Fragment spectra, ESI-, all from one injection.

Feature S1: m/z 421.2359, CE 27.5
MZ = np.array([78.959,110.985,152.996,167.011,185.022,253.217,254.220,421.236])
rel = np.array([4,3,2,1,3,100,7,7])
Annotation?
Likely formula C20H39O7P ([M-H]-, ion C20H38O7P-). Likely class: Glycerophospholipids. Confidence 0.97.
Ranked candidates for C20H39O7P [M-H]-: 17% CCCCCCC=CCCCCCCCC(=O)OCC(O)COP(=O)(O)OC (in silico); 4% CCCCCCC=CCCCCCCCC(=O)OC(CO)COP(=O)(O)OC (in silico); 79% not listed
Peak formulas, by exact mass: 421.236 C20H38O7P- (precursor); 253.217 C16H29O2-; 78.959 O3P-

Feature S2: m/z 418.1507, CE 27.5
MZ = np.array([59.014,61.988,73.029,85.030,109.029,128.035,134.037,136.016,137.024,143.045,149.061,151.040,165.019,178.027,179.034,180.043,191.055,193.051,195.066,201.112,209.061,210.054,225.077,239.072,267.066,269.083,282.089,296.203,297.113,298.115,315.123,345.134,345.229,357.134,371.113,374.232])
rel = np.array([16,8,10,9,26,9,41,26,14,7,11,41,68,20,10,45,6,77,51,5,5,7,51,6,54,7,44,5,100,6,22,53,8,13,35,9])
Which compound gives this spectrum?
Tentative composition C21H24NO8-. Confidence 0.87.
Peak formulas, by exact mass: 371.113 C20H19O7-; 357.134 C20H21O6-; 345.134 C19H21O6-; 315.123 C18H19O5-; 297.113 C18H17O4-; 282.089 C17H14O4-•; 269.083 C16H13O4-; 267.066 C16H11O4-; 239.072 C15H11O3-; 225.077 C11H13O5-; 209.061 C14H9O2-; 195.066 C10H11O4-; 193.051 C10H9O4-; 180.043 C9H8O4-•; 179.034 C9H7O4-; 178.027 C9H6O4-•; 165.019 C8H5O4-; 151.040 C8H7O3-; 149.061 C9H9O2-; 137.024 C7H5O3-; 136.016 C7H4O3-•; 134.037 C8H6O2-•; 128.035 C5H6NO3-; 109.029 C6H5O2-; 85.030 C4H5O2-; 73.029 C3H5O2-; 59.014 C2H3O2-

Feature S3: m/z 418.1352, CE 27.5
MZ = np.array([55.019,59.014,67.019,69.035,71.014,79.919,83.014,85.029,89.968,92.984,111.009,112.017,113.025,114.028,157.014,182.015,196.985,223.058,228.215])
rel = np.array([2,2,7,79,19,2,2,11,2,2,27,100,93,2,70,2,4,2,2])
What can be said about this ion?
Tentative composition C17H24NO11-. Confidence 0.64.
Peak formulas, by exact mass: 157.014 C6H5O5-; 113.025 C5H5O3-; 112.017 C5H4O3-•; 111.009 C5H3O3-; 85.029 C4H5O2-; 71.014 C3H3O2-; 69.035 C4H5O-; 67.019 C4H3O-

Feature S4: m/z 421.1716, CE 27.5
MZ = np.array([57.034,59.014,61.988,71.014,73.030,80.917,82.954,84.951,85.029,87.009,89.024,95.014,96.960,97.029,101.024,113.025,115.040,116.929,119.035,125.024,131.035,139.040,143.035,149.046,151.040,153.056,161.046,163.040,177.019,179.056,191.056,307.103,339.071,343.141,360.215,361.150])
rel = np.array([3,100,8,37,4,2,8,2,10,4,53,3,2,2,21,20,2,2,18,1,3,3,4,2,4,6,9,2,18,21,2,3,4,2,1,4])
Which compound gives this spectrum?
The ion is C18H29O11-. Confidence 1.00.
Peak formulas, by exact mass: 361.150 C16H25O9-; 179.056 C6H11O6-; 177.019 C9H5O4-; 161.046 C6H9O5-; 153.056 C8H9O3-; 143.035 C6H7O4-; 119.035 C4H7O4-; 113.025 C5H5O3-; 101.024 C4H5O3-; 89.024 C3H5O3-; 87.009 C3H3O3-; 85.029 C4H5O2-; 71.014 C3H3O2-; 59.014 C2H3O2-

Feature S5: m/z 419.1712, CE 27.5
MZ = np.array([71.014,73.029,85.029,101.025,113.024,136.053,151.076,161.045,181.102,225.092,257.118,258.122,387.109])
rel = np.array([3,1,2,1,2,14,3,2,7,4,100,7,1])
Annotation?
Likely formula C22H28O8 ([M-H]-, ion C22H27O8-). Likely class: Stilbenes. Confidence 0.99.
Ranked candidates for C22H28O8 [M-H]-: 10% stilbostemin H 3'-glucopyranoside, COc1ccc(CCc2cc(O)c(C)c(OC3OC(CO)C(O)C(O)C3O)c2)cc1; 90% not listed
Peak formulas, by exact mass: 257.118 C16H17O3-; 181.102 C14H13-; 136.053 C8H8O2-•

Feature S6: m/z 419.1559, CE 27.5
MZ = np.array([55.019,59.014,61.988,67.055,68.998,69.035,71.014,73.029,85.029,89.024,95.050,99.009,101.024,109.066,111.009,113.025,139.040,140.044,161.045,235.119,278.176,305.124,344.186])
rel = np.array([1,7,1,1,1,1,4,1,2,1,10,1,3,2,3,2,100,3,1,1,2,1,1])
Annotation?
The ion is C18H27O11-. Confidence 0.98.
Peak formulas, by exact mass: 139.040 C7H7O3-; 95.050 C6H7O-; 59.014 C2H3O2-

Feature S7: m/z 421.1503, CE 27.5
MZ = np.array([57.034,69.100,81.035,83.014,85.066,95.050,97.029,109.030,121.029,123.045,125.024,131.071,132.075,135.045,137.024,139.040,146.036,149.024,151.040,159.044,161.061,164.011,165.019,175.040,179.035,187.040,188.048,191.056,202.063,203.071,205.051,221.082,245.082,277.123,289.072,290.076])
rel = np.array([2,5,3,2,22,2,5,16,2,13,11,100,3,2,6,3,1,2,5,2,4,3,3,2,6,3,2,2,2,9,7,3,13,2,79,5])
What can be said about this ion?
Tentative composition C21H25O9-. Confidence 0.67.
Peak formulas, by exact mass: 289.072 C15H13O6-; 245.082 C14H13O4-; 205.051 C11H9O4-; 203.071 C12H11O3-; 179.035 C9H7O4-; 161.061 C10H9O2-; 151.040 C8H7O3-; 137.024 C7H5O3-; 131.071 C6H11O3-; 125.024 C6H5O3-; 123.045 C7H7O2-; 109.030 C6H5O2-; 97.029 C5H5O2-; 85.066 C5H9O-

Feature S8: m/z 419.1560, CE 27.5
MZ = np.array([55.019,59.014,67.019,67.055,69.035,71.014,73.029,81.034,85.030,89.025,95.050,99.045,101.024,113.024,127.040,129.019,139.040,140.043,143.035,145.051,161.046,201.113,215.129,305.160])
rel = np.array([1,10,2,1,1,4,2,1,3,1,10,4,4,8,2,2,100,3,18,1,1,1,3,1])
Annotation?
The ion is C18H27O11-. Confidence 0.98.
Peak formulas, by exact mass: 143.035 C6H7O4-; 139.040 C7H7O3-; 113.024 C5H5O3-; 95.050 C6H7O-; 59.014 C2H3O2-

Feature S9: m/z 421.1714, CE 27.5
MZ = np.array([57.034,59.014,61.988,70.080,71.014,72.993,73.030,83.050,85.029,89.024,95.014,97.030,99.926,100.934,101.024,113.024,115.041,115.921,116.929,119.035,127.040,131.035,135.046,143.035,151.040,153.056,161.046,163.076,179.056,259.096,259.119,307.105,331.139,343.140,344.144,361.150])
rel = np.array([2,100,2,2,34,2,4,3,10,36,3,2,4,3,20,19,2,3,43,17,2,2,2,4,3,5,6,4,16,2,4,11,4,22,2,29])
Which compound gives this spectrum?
The ion is C18H29O11-. Confidence 1.00.
Peak formulas, by exact mass: 361.150 C16H25O9-; 343.140 C16H23O8-; 331.139 C15H23O8-; 307.105 C12H19O9-; 259.119 C12H19O6-; 179.056 C6H11O6-; 161.046 C6H9O5-; 153.056 C8H9O3-; 143.035 C6H7O4-; 119.035 C4H7O4-; 113.024 C5H5O3-; 101.024 C4H5O3-; 89.024 C3H5O3-; 85.029 C4H5O2-; 73.030 C3H5O2-; 71.014 C3H3O2-; 59.014 C2H3O2-

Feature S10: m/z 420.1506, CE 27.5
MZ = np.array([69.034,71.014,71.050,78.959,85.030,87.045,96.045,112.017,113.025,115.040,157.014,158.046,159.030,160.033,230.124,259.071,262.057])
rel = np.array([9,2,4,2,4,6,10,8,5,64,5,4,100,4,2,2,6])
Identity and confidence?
Tentative composition C17H26NO11-. Confidence 0.83.
Peak formulas, by exact mass: 262.057 C9H12NO8-; 159.030 C6H7O5-; 158.046 C6H8NO4-; 157.014 C6H5O5-; 115.040 C5H7O3-; 113.025 C5H5O3-; 96.045 C5H6NO-; 87.045 C4H7O2-; 85.030 C4H5O2-; 71.050 C4H7O-; 69.034 C4H5O-

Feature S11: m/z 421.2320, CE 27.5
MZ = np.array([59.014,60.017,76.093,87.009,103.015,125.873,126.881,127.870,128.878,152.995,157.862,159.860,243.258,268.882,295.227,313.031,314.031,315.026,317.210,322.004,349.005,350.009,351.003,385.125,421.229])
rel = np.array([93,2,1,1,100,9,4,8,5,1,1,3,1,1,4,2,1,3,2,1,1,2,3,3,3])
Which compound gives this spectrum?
No annotation.

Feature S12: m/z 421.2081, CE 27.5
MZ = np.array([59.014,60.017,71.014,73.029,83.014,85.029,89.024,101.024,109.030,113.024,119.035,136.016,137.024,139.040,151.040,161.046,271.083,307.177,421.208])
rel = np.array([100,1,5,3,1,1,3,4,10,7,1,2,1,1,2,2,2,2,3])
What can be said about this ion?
The ion is C19H33O10-. Confidence 0.99.
Peak formulas, by exact mass: 421.208 C19H33O10- (precursor); 113.024 C5H5O3-; 109.030 C6H5O2-; 101.024 C4H5O3-; 71.014 C3H3O2-; 59.014 C2H3O2-

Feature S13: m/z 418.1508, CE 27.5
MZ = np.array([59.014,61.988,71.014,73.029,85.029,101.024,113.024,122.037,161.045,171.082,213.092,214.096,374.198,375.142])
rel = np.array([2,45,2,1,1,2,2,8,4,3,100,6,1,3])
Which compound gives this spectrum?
Tentative composition C21H24NO8-. Confidence 0.64.
Peak formulas, by exact mass: 213.092 C14H13O2-; 161.045 C6H9O5-

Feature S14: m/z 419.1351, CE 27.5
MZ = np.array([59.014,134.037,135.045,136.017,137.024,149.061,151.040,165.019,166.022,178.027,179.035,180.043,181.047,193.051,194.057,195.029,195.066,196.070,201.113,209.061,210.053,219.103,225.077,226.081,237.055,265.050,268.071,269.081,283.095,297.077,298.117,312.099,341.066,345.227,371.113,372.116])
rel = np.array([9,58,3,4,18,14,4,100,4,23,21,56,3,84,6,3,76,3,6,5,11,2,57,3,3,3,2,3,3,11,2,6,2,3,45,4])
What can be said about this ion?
The ion is C21H23O9-. Confidence 0.99.
Peak formulas, by exact mass: 371.113 C20H19O7-; 297.077 C17H13O5-; 225.077 C11H13O5-; 210.053 C10H10O5-•; 209.061 C14H9O2-; 201.113 C10H17O4-; 195.066 C10H11O4-; 193.051 C10H9O4-; 180.043 C9H8O4-•; 179.035 C9H7O4-; 178.027 C9H6O4-•; 165.019 C8H5O4-; 151.040 C8H7O3-; 149.061 C9H9O2-; 137.024 C7H5O3-; 134.037 C8H6O2-•; 59.014 C2H3O2-

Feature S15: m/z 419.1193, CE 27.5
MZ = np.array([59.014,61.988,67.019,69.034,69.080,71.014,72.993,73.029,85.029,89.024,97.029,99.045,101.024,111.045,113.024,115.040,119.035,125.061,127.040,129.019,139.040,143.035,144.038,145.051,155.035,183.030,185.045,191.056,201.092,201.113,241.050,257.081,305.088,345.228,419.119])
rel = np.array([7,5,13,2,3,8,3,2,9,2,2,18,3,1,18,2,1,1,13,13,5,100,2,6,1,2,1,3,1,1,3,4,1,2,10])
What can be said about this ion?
Likely formula C17H24O12 ([M-H]-, ion C17H23O12-). Confidence 0.84.
Peak formulas, by exact mass: 419.119 C17H23O12- (precursor); 145.051 C6H9O4-; 143.035 C6H7O4-; 139.040 C7H7O3-; 129.019 C5H5O4-; 127.040 C6H7O3-; 113.024 C5H5O3-; 99.045 C5H7O2-; 85.029 C4H5O2-; 71.014 C3H3O2-; 67.019 C4H3O-; 59.014 C2H3O2-

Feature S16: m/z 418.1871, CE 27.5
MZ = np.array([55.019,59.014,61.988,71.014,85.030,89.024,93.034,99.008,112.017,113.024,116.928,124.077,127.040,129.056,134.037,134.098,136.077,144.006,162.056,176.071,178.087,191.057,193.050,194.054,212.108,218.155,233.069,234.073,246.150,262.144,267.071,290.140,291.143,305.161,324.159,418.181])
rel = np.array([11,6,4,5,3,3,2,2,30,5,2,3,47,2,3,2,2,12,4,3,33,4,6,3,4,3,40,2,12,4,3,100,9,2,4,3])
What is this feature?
Tentative composition C22H28NO7-. Confidence 0.83.
Peak formulas, by exact mass: 290.140 C16H20NO4-; 262.144 C15H20NO3-; 246.150 C15H20NO2-; 233.069 C12H11NO4-•; 212.108 C14H14NO-; 193.050 C10H9O4-; 178.087 C10H12NO2-; 162.056 C9H8NO2-; 144.006 C5H4O5-•; 127.040 C6H7O3-; 113.024 C5H5O3-; 112.017 C5H4O3-•; 71.014 C3H3O2-; 59.014 C2H3O2-; 55.019 C3H3O-

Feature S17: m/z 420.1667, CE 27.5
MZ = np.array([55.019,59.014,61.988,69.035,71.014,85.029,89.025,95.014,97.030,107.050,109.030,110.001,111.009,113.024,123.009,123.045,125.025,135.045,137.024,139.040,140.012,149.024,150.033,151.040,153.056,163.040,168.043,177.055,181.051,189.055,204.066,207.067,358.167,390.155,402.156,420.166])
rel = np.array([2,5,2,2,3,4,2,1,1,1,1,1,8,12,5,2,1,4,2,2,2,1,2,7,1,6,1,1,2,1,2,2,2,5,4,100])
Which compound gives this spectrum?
The ion is C21H26NO8-. Confidence 0.99.
Peak formulas, by exact mass: 420.166 C21H26NO8- (precursor); 402.156 C21H24NO7-; 390.155 C20H24NO7-; 358.167 C20H24NO5-; 207.067 C11H11O4-; 204.066 C11H10NO3-; 189.055 C11H9O3-; 181.051 C9H9O4-; 177.055 C10H9O3-; 168.043 C8H8O4-•; 163.040 C9H7O3-; 153.056 C8H9O3-; 151.040 C8H7O3-; 150.033 C8H6O3-•; 149.024 C8H5O3-; 140.012 C6H4O4-•; 139.040 C7H7O3-; 137.024 C7H5O3-; 135.045 C8H7O2-; 125.025 C6H5O3-; 123.045 C7H7O2-; 113.024 C5H5O3-; 111.009 C5H3O3-; 109.030 C6H5O2-; 107.050 C7H7O-; 97.030 C5H5O2-; 95.014 C5H3O2-; 89.025 C3H5O3-; 85.029 C4H5O2-; 71.014 C3H3O2-; 69.035 C4H5O-; 59.014 C2H3O2-; 55.019 C3H3O-

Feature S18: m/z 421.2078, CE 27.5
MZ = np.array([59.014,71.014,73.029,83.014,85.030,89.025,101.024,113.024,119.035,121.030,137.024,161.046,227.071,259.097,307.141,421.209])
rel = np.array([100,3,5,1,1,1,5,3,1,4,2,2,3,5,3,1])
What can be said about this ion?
The ion is C19H33O10-. Confidence 0.99.
Peak formulas, by exact mass: 421.209 C19H33O10- (precursor); 121.030 C7H5O2-; 101.024 C4H5O3-; 73.029 C3H5O2-; 59.014 C2H3O2-

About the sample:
Organism listed for the study: Stemona japonica
Instrument: Q Exactive
Study: Reference metabolome of Stemona japonica, several tissues, redundant spectra removed
